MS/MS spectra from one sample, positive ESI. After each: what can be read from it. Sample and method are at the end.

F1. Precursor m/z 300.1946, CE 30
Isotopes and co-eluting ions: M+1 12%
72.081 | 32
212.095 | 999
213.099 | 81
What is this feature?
Unknown. RT = 821 s

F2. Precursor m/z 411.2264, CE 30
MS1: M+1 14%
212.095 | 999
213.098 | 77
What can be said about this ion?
No annotation. RT = 822 s

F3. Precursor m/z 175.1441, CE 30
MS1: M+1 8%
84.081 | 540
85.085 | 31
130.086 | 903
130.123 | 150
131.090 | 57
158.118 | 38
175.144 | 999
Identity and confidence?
C8H19N2O2+; most likely C8H18N2O2 as [M+H]+. No structure assigned. Likely class: Carboxylic acids and derivatives. Confidence 0.81. RT = 823 s.
Structure candidates for C8H18N2O2 [M+H]+, most likely first: N6,N6-Dimethyllysine, CN(C)CCCCC(N)C(=O)O: 0.38; 2-amino-6-(ethylamino)hexanoic acid, CCNCCCCC(N)C(=O)O: 0.05; none of these: 0.57
Peak assignments: m/z 84.081 C5H10N+; m/z 130.086 C6H12NO2+; m/z 130.123 C7H16NO+; m/z 158.118 C8H16NO2+; m/z 175.144 C8H19N2O2+ (precursor)

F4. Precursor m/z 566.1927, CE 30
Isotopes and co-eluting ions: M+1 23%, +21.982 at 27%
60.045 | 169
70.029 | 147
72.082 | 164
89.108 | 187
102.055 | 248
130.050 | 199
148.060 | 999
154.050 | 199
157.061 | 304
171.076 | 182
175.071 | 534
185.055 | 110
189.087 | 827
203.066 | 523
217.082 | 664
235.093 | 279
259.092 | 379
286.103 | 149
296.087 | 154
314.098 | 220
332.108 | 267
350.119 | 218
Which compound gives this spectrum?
C20H32N5O14+; most likely C20H31N5O14 as [M+H]+. No structure assigned. Likely class: Polypeptides. Confidence 0.94. RT = 824 s.
Structure candidates for C20H31N5O14 [M+H]+, most likely first: NC(CO)C(=O)NC(CCC(=O)O)C(=O)NC(CC(=O)O)C(=O)NC(CO)C(=O)NC(CCC(=O)O)C(=O)O (in silico): 0.10; CC(O)C(NC(=O)C(N)CC(=O)O)C(=O)NC(CC(=O)O)C(=O)NC(CO)C(=O)NC(CCC(=O)O)C(=O)O (in silico): 0.05; none of these: 0.85
Peak assignments: m/z 60.045 C2H6NO+; m/z 70.029 C3H4NO+; m/z 72.082 C4H10N+; m/z 89.108 C4H13N2+; m/z 102.055 C4H8NO2+; m/z 130.050 C5H8NO3+; m/z 148.060 C5H10NO4+; m/z 154.050 C7H8NO3+; m/z 157.061 C6H9N2O3+; m/z 171.076 C7H11N2O3+; m/z 175.071 C6H11N2O4+; m/z 185.055 C7H9N2O4+; m/z 189.087 C7H13N2O4+; m/z 203.066 C7H11N2O5+; m/z 217.082 C8H13N2O5+; m/z 235.093 C8H15N2O6+; m/z 259.092 C10H15N2O6+; m/z 286.103 C11H16N3O6+; m/z 296.087 C12H14N3O6+; m/z 314.098 C12H16N3O7+; m/z 332.108 C12H18N3O8+; m/z 350.119 C12H20N3O9+

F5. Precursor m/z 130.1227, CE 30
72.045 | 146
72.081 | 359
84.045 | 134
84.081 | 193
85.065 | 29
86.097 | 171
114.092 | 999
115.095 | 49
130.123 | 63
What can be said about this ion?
C7H16NO+; most likely C7H15NO as [M+H]+. No structure assigned. Confidence 0.97. RT = 824 s.
Structure candidates for C7H15NO [M+H]+, most likely first: 4-(ethylamino)pentan-2-one, CCNC(C)CC(C)=O: 0.14; none of these: 0.86
Peak assignments: m/z 72.045 C3H6NO+; m/z 72.081 C4H10N+; m/z 84.081 C5H10N+; m/z 86.097 C5H12N+; m/z 114.092 C6H12NO+; m/z 130.123 C7H16NO+ (precursor)

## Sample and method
Sample origin: Mus musculus gut microbiota
Mass spectrometer: Thermo Q Exactive Orbitrap
Study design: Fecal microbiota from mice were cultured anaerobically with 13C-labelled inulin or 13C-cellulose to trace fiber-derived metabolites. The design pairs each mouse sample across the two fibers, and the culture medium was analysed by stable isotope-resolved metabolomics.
Treatment: 13C-inulin
Method: HILIC positive mode
Time: 24 h
Material: culture medium of fecal microbiota
Dose: 4 g/L
Study: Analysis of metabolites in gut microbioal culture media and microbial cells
